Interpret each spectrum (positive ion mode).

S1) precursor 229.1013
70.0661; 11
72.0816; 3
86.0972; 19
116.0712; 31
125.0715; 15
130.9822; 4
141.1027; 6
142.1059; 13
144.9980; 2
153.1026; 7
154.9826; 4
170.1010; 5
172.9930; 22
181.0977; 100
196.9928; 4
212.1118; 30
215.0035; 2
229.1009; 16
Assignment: Likely formula C10H16N2O2S ([M+H]+, ion C10H17N2O2S+). Likely class: Carboxylic acids and derivatives. Confidence 0.99. RT 3.5 min.
Peak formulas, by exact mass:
70.0661: C4H8N+
86.0972: C5H12N+
116.0712: C5H10NO2+
125.0715: C6H9N2O+
141.1027: C7H13N2O+ loss of C3H4OS
153.1026: C8H13N2O+ loss of C2H4OS
170.1010: C9H16NS+ loss of CHNO2
181.0977: C9H13N2O2+ loss of CH4S
229.1009: C10H17N2O2S+ (precursor)
Candidates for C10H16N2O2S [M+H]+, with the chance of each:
cyclo(methionylpropyl), CSCCC1NC(=O)C2CCCN2C1=O 30%
other 70%

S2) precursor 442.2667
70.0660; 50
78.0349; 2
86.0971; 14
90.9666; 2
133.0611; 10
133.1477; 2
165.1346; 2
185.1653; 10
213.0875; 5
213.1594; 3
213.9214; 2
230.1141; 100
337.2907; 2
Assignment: Likely formula C20H35N5O6 ([M+H]+, ion C20H36N5O6+). Confidence 1.00. RT 3.6 min.
Peak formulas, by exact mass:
70.0660: C4H8N+
86.0971: C5H12N+
133.0611: C4H9N2O3+
185.1653: C10H21N2O+
213.0875: C9H13N2O4+
230.1141: C9H16N3O4+
Candidates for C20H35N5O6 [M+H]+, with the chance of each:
CC(C)CC(N)C(=O)NC(C(=O)N1CCCC1C(=O)NC(CC(N)=O)C(=O)O)C(C)C (in silico) 7%
CCC(C)C(N)C(=O)NC(C(=O)N1CCCC1C(=O)NC(CC(N)=O)C(=O)O)C(C)C (in silico) 4%
other 89%

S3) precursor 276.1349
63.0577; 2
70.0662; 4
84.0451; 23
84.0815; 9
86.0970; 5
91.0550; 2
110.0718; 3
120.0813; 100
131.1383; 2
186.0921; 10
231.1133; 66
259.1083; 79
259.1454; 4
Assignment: Ion formula C14H18N3O3+; adduct and structure open. Likely class: Carboxylic acids and derivatives. Confidence 1.00. RT 3.6 min.
Peak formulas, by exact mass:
84.0451: C4H6NO+
84.0815: C5H10N+
86.0970: C5H12N+
120.0813: C8H10N+
186.0921: C12H12NO+ loss of C2H6N2O2
231.1133: C13H15N2O2+ loss of CH3NO
259.1083: C14H15N2O3+ loss of NH3
Candidates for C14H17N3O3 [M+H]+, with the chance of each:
Cyclo(S-Phe-S-Gln), NC(=O)CCC1NC(=O)C(Cc2ccccc2)NC1=O 30%
other 70%

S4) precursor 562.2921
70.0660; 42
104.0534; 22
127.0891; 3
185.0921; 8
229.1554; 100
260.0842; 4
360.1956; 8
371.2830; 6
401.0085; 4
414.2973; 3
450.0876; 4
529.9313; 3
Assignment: Likely formula C24H43N5O8S ([M+H]+, ion C24H44N5O8S+). Confidence 0.93. RT 3.7 min.
Peak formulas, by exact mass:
70.0660: C4H8N+
104.0534: C4H10NS+
185.0921: C8H13N2O3+
229.1554: C11H21N2O3+
360.1956: C16H30N3O4S+
371.2830: C22H35N4O+
Candidates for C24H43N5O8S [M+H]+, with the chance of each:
CSCCC(NC(=O)C(NC(=O)C(N)C(C)O)C(C)O)C(=O)N1CCCC1C(=O)NC(CC(C)C)C(=O)O (in silico) 7%
CCC(C)C(NC(=O)C1CCCN1C(=O)C(CCSC)NC(=O)C(NC(=O)C(N)C(C)O)C(C)O)C(=O)O (in silico) 5%
other 88%

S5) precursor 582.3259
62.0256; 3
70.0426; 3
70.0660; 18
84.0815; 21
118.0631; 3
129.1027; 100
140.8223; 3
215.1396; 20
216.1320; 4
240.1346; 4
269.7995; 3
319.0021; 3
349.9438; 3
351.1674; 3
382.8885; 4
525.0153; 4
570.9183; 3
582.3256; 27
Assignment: Likely formula C26H43N7O8 ([M+H]+, ion C26H44N7O8+). Confidence 0.91. RT 3.8 min.
Peak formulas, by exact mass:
70.0660: C4H8N+
84.0815: C5H10N+
129.1027: C6H13N2O+
215.1396: C10H19N2O3+
240.1346: C11H18N3O3+
582.3256: C26H44N7O8+ (precursor)
Candidates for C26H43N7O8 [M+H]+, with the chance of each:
CC(C)C(NC(=O)C1CCCN1C(=O)C(CCCCN)NC(=O)C(CCC(N)=O)NC(=O)C1CCC(=O)N1)C(=O)O (in silico) 21%
other 79%

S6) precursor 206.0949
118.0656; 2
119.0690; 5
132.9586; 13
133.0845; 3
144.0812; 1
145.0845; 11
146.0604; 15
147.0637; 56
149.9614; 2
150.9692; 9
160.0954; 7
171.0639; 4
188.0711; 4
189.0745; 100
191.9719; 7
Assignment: Not annotated. RT 3.8 min.

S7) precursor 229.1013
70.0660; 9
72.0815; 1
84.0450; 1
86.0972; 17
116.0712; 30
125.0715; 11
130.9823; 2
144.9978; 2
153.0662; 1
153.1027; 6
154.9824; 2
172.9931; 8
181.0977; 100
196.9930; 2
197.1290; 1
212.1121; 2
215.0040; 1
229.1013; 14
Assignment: Likely formula C10H16N2O2S ([M+H]+, ion C10H17N2O2S+). Likely class: Carboxylic acids and derivatives. Confidence 0.99. RT 3.9 min.
Peak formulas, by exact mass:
70.0660: C4H8N+
86.0972: C5H12N+
116.0712: C5H10NO2+
125.0715: C6H9N2O+
153.1027: C8H13N2O+ loss of C2H4OS
181.0977: C9H13N2O2+ loss of CH4S
229.1013: C10H17N2O2S+ (precursor)
Candidates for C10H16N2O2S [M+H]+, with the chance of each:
cyclo(methionylpropyl), CSCCC1NC(=O)C2CCCN2C1=O 30%
other 70%

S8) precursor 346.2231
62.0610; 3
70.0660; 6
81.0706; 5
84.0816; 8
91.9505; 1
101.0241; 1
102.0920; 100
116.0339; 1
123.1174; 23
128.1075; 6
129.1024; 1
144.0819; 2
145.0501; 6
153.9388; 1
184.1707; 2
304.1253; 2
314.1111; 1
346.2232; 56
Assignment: Likely formula C17H31NO6 ([M+H]+, ion C17H32NO6+). Confidence 0.98. RT 3.9 min.
Peak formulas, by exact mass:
70.0660: C4H8N+
81.0706: C6H9+
84.0816: C5H10N+
102.0920: C5H12NO+
123.1174: C9H15+
128.1075: C7H14NO+
145.0501: C6H9O4+
346.2232: C17H32NO6+ (precursor)
Candidates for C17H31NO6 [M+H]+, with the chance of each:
CC1(C)CC(OC(=O)CCC(=O)OCCO)CC(C)(C)N1CCO (in silico) 16%
CC1(C)CC(OCCOC(=O)CCC(=O)O)CC(C)(C)N1CCO (in silico) 5%
other 79%

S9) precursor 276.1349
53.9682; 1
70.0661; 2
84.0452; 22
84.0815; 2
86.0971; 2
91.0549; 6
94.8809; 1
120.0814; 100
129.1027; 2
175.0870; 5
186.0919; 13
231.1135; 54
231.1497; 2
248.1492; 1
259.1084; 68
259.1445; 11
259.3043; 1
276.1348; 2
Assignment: Ion formula C14H18N3O3+; adduct and structure open. Likely class: Carboxylic acids and derivatives. Confidence 1.00. RT 4.0 min.
Peak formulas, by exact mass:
84.0452: C4H6NO+
91.0549: C7H7+
120.0814: C8H10N+
175.0870: C10H11N2O+
186.0919: C12H12NO+ loss of C2H6N2O2
231.1135: C13H15N2O2+ loss of CH3NO
259.1084: C14H15N2O3+ loss of NH3
276.1348: C14H18N3O3+ (precursor)
Candidates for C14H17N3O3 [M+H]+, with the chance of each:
Cyclo(S-Phe-S-Gln), NC(=O)CCC1NC(=O)C(Cc2ccccc2)NC1=O 30%
other 70%

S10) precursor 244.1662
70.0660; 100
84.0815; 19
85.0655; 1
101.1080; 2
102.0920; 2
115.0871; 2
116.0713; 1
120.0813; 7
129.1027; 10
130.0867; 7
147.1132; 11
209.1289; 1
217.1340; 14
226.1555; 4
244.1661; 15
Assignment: Likely formula C11H21N3O3 ([M+H]+, ion C11H22N3O3+). Confidence 0.98. RT 4.0 min.
Peak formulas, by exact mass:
70.0660: C4H8N+
84.0815: C5H10N+
120.0813: C8H10N+
129.1027: C6H13N2O+
130.0867: C6H12NO2+
147.1132: C6H15N2O2+ loss of C5H7NO
244.1661: C11H22N3O3+ (precursor)
Candidates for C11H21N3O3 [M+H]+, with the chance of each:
Lysylproline, NCCCCC(N)C(=O)N1CCCC1C(=O)O 8%
prolyllysine, NCCCCC(NC(=O)C1CCCN1)C(=O)O 8%
other 84%

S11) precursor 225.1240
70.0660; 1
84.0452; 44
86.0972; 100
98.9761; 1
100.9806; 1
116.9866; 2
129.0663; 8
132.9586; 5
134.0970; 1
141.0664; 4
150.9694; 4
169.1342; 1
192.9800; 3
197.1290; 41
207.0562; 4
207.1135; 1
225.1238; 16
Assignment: Ion formula C11H17N2O3+; adduct and structure open. Confidence 1.00. RT 4.1 min.
Peak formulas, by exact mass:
84.0452: C4H6NO+
86.0972: C5H12N+
129.0663: C5H9N2O2+ loss of C6H8O
141.0664: C6H9N2O2+ loss of C5H8O
197.1290: C10H17N2O2+ loss of CO
225.1238: C11H17N2O3+ (precursor)
Candidates, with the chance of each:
Pyroglutamylleucine, CC(C)CC(NC(=O)C1CCC(=O)N1)C(=O)O as [M+H-H2O]+ 14%
CC(C)CC1NC(=O)C(CCC(=O)O)NC1=O as [M+H-H2O]+ 13%
CC(C)CC1NC(=O)C2CC(=O)CN2C1=O as [M+H]+ (in silico) 3%
other 70%

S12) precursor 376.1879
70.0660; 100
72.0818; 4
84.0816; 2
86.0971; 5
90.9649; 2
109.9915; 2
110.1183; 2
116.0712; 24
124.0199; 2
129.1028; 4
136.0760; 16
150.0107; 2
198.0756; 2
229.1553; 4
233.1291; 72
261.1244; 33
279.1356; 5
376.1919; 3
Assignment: Likely formula C19H25N3O5 ([M+H]+, ion C19H26N3O5+). Confidence 0.97. RT 4.1 min.
Peak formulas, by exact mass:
70.0660: C4H8N+
72.0818: C4H10N+
86.0971: C5H12N+
116.0712: C5H10NO2+
129.1028: C6H13N2O+
136.0760: C8H10NO+
229.1553: C11H21N2O3+
233.1291: C13H17N2O2+
261.1244: C14H17N2O3+
279.1356: C14H19N2O4+ loss of C5H7NO
376.1919: C19H26N3O5+ (precursor)
Candidates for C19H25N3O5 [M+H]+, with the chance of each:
Pro-Tyr-Pro, O=C(NC(Cc1ccc(O)cc1)C(=O)N1CCCC1C(=O)O)C1CCCN1 46%
Tyr-Pro-Pro, NC(Cc1ccc(O)cc1)C(=O)N1CCCC1C(=O)N1CCCC1C(=O)O 6%
other 48%

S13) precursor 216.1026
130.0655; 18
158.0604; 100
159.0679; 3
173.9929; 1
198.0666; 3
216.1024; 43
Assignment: Likely formula C13H13NO2 ([M+H]+, ion C13H14NO2+). Confidence 0.98. RT 4.1 min.
Peak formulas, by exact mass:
130.0655: C9H8N+ loss of C4H6O2
158.0604: C10H8NO+ loss of C3H6O
216.1024: C13H14NO2+ (precursor)

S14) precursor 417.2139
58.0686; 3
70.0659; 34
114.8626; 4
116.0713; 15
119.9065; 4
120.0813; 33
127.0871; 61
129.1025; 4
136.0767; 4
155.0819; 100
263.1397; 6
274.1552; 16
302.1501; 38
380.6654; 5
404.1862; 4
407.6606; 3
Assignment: Likely formula C21H28N4O5 ([M+H]+, ion C21H29N4O5+). Likely class: Polypeptides. Confidence 0.99. RT 4.1 min.
Peak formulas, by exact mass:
70.0659: C4H8N+
116.0713: C5H10NO2+
120.0813: C8H10N+
127.0871: C6H11N2O+
129.1025: C6H13N2O+
155.0819: C7H11N2O2+
263.1397: C14H19N2O3+
274.1552: C15H20N3O2+
302.1501: C16H20N3O3+
Candidates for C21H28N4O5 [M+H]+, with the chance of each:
NCC(=O)N1CCCC1C(=O)NC(Cc1ccccc1)C(=O)N1CCCC1C(=O)O (in silico) 21%
other 79%

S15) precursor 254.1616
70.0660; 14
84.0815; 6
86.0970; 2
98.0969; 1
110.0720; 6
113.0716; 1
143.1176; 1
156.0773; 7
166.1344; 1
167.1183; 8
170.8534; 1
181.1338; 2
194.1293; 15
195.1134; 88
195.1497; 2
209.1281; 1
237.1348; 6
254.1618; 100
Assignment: Ion formula C11H20N5O2+; adduct and structure open. Likely class: Carboxylic acids and derivatives. Confidence 1.00. RT 4.1 min.
Peak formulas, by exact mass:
70.0660: C4H8N+
84.0815: C5H10N+
110.0720: C5H8N3+
156.0773: C6H10N3O2+ loss of C5H10N2
167.1183: C9H15N2O+ loss of C2H5N3O
194.1293: C10H16N3O+ loss of CH4N2O
195.1134: C10H15N2O2+ loss of CH5N3
237.1348: C11H17N4O2+ loss of NH3
254.1618: C11H20N5O2+ (precursor)

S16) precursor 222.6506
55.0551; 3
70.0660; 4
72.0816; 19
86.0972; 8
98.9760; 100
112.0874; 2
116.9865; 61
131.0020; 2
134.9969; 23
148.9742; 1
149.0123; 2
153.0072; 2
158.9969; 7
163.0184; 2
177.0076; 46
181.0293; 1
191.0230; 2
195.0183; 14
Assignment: No annotation. RT 4.2 min.

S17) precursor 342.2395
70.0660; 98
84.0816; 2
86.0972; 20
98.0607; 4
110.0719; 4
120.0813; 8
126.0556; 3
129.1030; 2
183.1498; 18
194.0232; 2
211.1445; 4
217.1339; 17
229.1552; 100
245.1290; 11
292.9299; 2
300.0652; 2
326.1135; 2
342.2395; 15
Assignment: C17H31N3O4, seen as [M+H]+. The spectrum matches diprotin A, C(NC(=O)C1CCCN1C(=O)C(N)C(C)CC)(C(=O)O)C(C)CC (MSI level 2). A positional isomer or stereoisomer could give the same spectrum. (Organic acids and derivatives / Carboxylic acids and derivatives). RT 4.2 min.
Peak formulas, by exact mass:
70.0660: C4H8N+
86.0972: C5H12N+
98.0607: C5H8NO+
126.0556: C6H8NO2+
183.1498: C10H19N2O+
211.1445: C11H19N2O2+
229.1552: C11H21N2O3+
342.2395: C17H32N3O4+ (precursor)

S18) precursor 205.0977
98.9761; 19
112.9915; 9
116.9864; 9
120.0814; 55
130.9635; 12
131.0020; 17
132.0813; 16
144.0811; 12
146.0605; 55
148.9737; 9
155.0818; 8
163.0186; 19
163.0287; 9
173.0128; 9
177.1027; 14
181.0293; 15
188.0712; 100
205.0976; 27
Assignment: Likely formula C11H12N2O2 ([M+H]+, ion C11H13N2O2+). Confidence 0.93. RT 4.2 min.
Peak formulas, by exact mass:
120.0814: C8H10N+ loss of C3H3NO2
132.0813: C9H10N+ loss of C2H3NO2
144.0811: C10H10N+ loss of CH3NO2
146.0605: C9H8NO+ loss of C2H5NO
155.0818: C7H11N2O2+ loss of C4H2
177.1027: C10H13N2O+ loss of CO
188.0712: C11H10NO2+ loss of NH3
205.0976: C11H13N2O2+ (precursor)
Candidates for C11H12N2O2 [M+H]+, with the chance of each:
Tryptophan, NC(Cc1c[nH]c2ccccc12)C(=O)O 25%
2-(1H-indol-3-ylmethylamino)acetic acid, O=C(O)CNCc1c[nH]c2ccccc12 18%
other 57%

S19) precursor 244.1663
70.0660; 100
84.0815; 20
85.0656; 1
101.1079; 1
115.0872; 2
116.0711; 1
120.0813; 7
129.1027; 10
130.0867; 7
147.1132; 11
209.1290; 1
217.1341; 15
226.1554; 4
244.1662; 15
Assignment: Likely formula C11H21N3O3 ([M+H]+, ion C11H22N3O3+). Confidence 0.98. RT 4.4 min.
Peak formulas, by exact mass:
70.0660: C4H8N+
84.0815: C5H10N+
120.0813: C8H10N+
129.1027: C6H13N2O+
130.0867: C6H12NO2+
147.1132: C6H15N2O2+ loss of C5H7NO
226.1554: C11H20N3O2+ loss of H2O
244.1662: C11H22N3O3+ (precursor)
Candidates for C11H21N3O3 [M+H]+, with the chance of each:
Lysylproline, NCCCCC(N)C(=O)N1CCCC1C(=O)O 8%
prolyllysine, NCCCCC(NC(=O)C1CCCN1)C(=O)O 8%
other 84%

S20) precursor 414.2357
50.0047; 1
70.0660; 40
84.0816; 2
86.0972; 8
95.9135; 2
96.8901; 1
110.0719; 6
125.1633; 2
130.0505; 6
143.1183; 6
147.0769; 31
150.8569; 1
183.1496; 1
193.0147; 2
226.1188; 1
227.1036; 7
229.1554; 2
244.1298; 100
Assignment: Likely formula C18H31N5O6 ([M+H]+, ion C18H32N5O6+). Likely class: Polypeptides. Confidence 0.99. RT 4.4 min.
Peak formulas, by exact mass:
70.0660: C4H8N+
86.0972: C5H12N+
110.0719: C5H8N3+
130.0505: C5H8NO3+
143.1183: C7H15N2O+
147.0769: C5H11N2O3+
227.1036: C10H15N2O4+
244.1298: C10H18N3O4+
Candidates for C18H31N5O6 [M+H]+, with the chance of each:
CC(C)CC(NC(=O)CN)C(=O)N1CCCC1C(=O)NC(CCC(N)=O)C(=O)O (in silico) 6%
CCC(C)C(NC(=O)CN)C(=O)N1CCCC1C(=O)NC(CCC(N)=O)C(=O)O (in silico) 5%
other 89%

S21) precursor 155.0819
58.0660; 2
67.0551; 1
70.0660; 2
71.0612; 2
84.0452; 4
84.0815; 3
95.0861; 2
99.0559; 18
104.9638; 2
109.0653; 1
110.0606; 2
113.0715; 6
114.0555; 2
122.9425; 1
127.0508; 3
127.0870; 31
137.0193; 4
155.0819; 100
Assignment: Ion formula C7H11N2O2+; adduct and structure open. Likely class: Carboxylic acids and derivatives. Confidence 1.00. RT 4.4 min.
Peak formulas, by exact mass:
58.0660: C3H8N+ loss of C4H3NO2
70.0660: C4H8N+ loss of C3H3NO2
71.0612: C3H7N2+ loss of C4H4O2
84.0452: C4H6NO+ loss of C3H5NO
84.0815: C5H10N+ loss of C2HNO2
99.0559: C4H7N2O+ loss of C3H4O
110.0606: C6H8NO+ loss of CH3NO
113.0715: C5H9N2O+ loss of C2H2O
114.0555: C5H8NO2+ loss of C2H3N
127.0508: C5H7N2O2+ loss of C2H4
127.0870: C6H11N2O+ loss of CO
155.0819: C7H11N2O2+ (precursor)

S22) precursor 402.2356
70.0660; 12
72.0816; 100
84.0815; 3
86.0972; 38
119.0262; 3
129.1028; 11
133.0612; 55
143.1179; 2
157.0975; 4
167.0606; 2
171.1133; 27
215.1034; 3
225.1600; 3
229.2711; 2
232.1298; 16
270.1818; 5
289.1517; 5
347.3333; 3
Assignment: Likely formula C17H31N5O6 ([M+H]+, ion C17H32N5O6+). Likely class: Polypeptides. Confidence 0.99. RT 4.4 min.
Peak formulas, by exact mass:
70.0660: C4H8N+
72.0816: C4H10N+
86.0972: C5H12N+
129.1028: C6H13N2O+
133.0612: C4H9N2O3+
171.1133: C8H15N2O2+
232.1298: C9H18N3O4+
270.1818: C13H24N3O3+
289.1517: C11H21N4O5+
Candidates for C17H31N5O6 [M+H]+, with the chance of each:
CCC(C)C(N)C(=O)NCC(=O)NC(C(=O)NC(CC(N)=O)C(=O)O)C(C)C (in silico) 10%
CC(C)CC(N)C(=O)NCC(=O)NC(C(=O)NC(CC(N)=O)C(=O)O)C(C)C (in silico) 6%
other 84%

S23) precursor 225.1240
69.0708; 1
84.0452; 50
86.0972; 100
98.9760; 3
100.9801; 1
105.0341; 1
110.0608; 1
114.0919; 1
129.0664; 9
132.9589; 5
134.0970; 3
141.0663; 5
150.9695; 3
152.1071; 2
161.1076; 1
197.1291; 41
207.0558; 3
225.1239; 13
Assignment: Ion formula C11H17N2O3+; adduct and structure open. Likely class: Carboxylic acids and derivatives. Confidence 1.00. RT 4.4 min.
Peak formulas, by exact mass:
84.0452: C4H6NO+
86.0972: C5H12N+
129.0664: C5H9N2O2+ loss of C6H8O
141.0663: C6H9N2O2+ loss of C5H8O
197.1291: C10H17N2O2+ loss of CO
225.1239: C11H17N2O3+ (precursor)
Candidates, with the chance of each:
Pyroglutamylleucine, CC(C)CC(NC(=O)C1CCC(=O)N1)C(=O)O as [M+H-H2O]+ 14%
CC(C)CC1NC(=O)C(CCC(=O)O)NC1=O as [M+H-H2O]+ 13%
CC(C)CC1NC(=O)C2CC(=O)CN2C1=O as [M+H]+ (in silico) 3%
other 70%

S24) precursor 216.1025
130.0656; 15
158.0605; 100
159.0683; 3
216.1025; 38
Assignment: Likely formula C13H13NO2 ([M+H]+, ion C13H14NO2+). Confidence 0.98. RT 4.5 min.
Peak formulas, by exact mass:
130.0656: C9H8N+ loss of C4H6O2
158.0605: C10H8NO+ loss of C3H6O
216.1025: C13H14NO2+ (precursor)

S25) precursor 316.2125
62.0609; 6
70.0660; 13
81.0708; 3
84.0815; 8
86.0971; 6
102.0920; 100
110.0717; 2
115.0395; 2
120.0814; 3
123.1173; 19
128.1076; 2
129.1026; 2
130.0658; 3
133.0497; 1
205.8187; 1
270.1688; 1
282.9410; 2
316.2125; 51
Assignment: Likely formula C16H29NO5 ([M+H]+, ion C16H30NO5+). Likely class: Fatty Acyls. Confidence 0.96. RT 4.5 min.
Peak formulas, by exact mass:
62.0609: C2H8NO+
70.0660: C4H8N+
84.0815: C5H10N+
86.0971: C5H12N+
102.0920: C5H12NO+
123.1173: C9H15+
316.2125: C16H30NO5+ (precursor)
Candidates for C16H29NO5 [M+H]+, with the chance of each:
COC(=O)CCC(=O)OCCN1C(C)(C)CC(O)CC1(C)C 8%
CC1(C)CC(OC(=O)CCCC(=O)O)CC(C)(C)N1CCO (in silico) 4%
COC(=O)CCC(=O)OC1CC(C)(C)N(CCO)C(C)(C)C1 (in silico) 4%
other 84%

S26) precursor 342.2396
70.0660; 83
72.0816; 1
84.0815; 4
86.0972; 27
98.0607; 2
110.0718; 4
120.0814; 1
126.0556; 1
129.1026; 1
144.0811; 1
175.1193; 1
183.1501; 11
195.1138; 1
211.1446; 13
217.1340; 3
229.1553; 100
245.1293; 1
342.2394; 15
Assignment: diprotin A, C17H31N3O4, [M+H]+, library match (level 2). SMILES CCC(C)C(N)C(=O)N1CCCC1C(=O)NC(C(=O)O)C(C)CC No standard was run, so an isomer is possible. RT 4.5 min.
Peak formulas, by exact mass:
70.0660: C4H8N+
86.0972: C5H12N+
98.0607: C5H8NO+
126.0556: C6H8NO2+
183.1501: C10H19N2O+
211.1446: C11H19N2O2+
229.1553: C11H21N2O3+
342.2394: C17H32N3O4+ (precursor)

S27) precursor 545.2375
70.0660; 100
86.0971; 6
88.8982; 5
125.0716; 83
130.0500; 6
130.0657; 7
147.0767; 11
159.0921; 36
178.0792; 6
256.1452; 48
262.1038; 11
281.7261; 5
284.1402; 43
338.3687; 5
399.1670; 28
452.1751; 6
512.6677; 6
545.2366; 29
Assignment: Likely formula C25H32N6O8 ([M+H]+, ion C25H33N6O8+). Likely class: Polypeptides. Confidence 0.97. RT 4.6 min.
Peak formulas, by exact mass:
70.0660: C4H8N+
86.0971: C5H12N+
125.0716: C6H9N2O+
130.0500: C5H8NO3+
130.0657: C9H8N+
147.0767: C5H11N2O3+
159.0921: C10H11N2+
256.1452: C15H18N3O+
262.1038: C9H16N3O6+
284.1402: C16H18N3O2+
399.1670: C20H23N4O5+
545.2366: C25H33N6O8+ (precursor)
Candidates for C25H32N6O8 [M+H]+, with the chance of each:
NC(=O)CCC(NC(=O)C(CC(=O)O)NC(=O)C(Cc1c[nH]c2ccccc12)NC(=O)C1CCCN1)C(=O)O (in silico) 22%
other 78%

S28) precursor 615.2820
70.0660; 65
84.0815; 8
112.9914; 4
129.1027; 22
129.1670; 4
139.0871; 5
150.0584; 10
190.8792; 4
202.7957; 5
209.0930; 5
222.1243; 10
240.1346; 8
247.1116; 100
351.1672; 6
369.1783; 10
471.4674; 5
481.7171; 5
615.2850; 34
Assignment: Likely formula C26H42N6O9S ([M+H]+, ion C26H43N6O9S+). Likely class: Polypeptides. Confidence 0.94. RT 4.6 min.
Peak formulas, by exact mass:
70.0660: C4H8N+
84.0815: C5H10N+
129.1027: C6H13N2O+
139.0871: C7H11N2O+
150.0584: C5H12NO2S+
209.0930: C10H13N2O3+
222.1243: C11H16N3O2+
240.1346: C11H18N3O3+
247.1116: C10H19N2O3S+
369.1783: C16H25N4O6+
615.2850: C26H43N6O9S+ (precursor)
Candidates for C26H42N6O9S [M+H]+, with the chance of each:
CSCCC(NC(=O)C1CCCN1C(=O)C(CCC(=O)O)NC(=O)C(CCCCN)NC(=O)C1CCC(=O)N1)C(=O)O (in silico) 21%
other 79%

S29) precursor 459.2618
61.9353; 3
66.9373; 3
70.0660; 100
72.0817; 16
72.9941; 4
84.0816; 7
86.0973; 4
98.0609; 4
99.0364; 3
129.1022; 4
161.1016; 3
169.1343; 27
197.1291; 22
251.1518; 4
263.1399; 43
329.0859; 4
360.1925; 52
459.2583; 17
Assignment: Likely formula C24H34N4O5 ([M+H]+, ion C24H35N4O5+). Confidence 0.96. RT 4.7 min.
Peak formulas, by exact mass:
70.0660: C4H8N+
72.0817: C4H10N+
84.0816: C5H10N+
129.1022: C6H13N2O+
169.1343: C9H17N2O+
197.1291: C10H17N2O2+
263.1399: C14H19N2O3+
360.1925: C19H26N3O4+ loss of C5H9NO
459.2583: C24H35N4O5+ (precursor)
Candidates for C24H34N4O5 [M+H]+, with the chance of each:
CC(C)C(N)C(=O)N1CCCC1C(=O)N1CCCC1C(=O)NC(Cc1ccccc1)C(=O)O (in silico) 22%
other 78%

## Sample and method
Organism: Pseudomonas putida
Mass spectrometer: Q Exactive
Preparation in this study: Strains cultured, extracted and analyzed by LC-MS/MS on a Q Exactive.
This injection: strain: PC2
Data set: Tiny Earth JGI strains Batch 1
